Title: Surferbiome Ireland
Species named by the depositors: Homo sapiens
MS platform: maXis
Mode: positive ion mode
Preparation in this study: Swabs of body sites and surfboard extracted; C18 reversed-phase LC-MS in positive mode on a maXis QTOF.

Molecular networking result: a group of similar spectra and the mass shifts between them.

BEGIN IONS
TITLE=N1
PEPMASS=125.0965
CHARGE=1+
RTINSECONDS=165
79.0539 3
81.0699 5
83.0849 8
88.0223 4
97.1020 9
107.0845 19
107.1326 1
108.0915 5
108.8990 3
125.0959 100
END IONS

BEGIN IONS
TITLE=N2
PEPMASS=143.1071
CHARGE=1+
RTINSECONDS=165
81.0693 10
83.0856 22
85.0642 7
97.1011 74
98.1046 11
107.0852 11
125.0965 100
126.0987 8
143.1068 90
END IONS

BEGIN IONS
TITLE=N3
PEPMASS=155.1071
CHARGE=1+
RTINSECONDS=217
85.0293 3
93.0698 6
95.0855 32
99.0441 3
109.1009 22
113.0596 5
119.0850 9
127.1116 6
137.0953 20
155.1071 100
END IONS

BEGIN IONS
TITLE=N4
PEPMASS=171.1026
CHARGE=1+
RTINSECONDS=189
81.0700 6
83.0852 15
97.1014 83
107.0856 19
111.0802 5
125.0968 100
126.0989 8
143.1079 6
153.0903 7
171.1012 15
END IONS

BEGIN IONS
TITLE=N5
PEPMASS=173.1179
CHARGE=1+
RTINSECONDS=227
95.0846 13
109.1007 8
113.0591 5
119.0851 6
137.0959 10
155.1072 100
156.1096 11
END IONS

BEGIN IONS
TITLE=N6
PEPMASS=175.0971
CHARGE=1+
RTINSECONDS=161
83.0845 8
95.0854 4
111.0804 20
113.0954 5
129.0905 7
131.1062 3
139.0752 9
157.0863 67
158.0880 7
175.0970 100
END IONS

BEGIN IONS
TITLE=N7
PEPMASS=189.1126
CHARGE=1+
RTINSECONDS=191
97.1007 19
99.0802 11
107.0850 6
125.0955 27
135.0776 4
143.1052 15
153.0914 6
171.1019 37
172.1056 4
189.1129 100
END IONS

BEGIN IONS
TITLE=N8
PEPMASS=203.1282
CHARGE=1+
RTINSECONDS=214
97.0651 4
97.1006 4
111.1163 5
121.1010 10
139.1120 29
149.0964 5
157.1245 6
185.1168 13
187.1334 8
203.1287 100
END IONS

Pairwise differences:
N7 - N6: 14.0155 (+CH2)
N8 - N7: 14.0156 (+CH2)
N6 - N5: 1.9793 (+O -CH2)
N5 - N3: 18.0108 (+H2O)
N3 - N2: 12.0000 (+C)
N4 - N2: 27.9956 (+CO)
N2 - N1: 18.0106 (+H2O)

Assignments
N7: Fragments: 171.1019 C9H15O3+, 153.0914 C9H13O2+, 125.0955 C8H13O+, 107.0850 C8H11+, 97.1007 C7H13+. Tentative: Azelaic acid (C9H16O4, [M+H]+), O=C(O)CCCCCCCC(=O)O, or a close isomer. Shorthand FA 9:1;O2.
N6: The ion is C8H15O4+.
N8: The ion is C10H19O4+.
N5: Ion C9H17O3+, likely [M+H]+ of C9H16O3; structure open.
N3: The ion is C9H15O2+. Confidence 1.00.
N2: The ion is C8H15O2+. Likely class: Lactones.
N4: Fragments: 125.0968 C8H13O+, 107.0856 C8H11+, 97.1014 C7H13+, 83.0852 C6H11+. The ion is C9H15O3+. May be an in-source fragment. Confidence 1.00.
N1: The ion is C8H13O+.
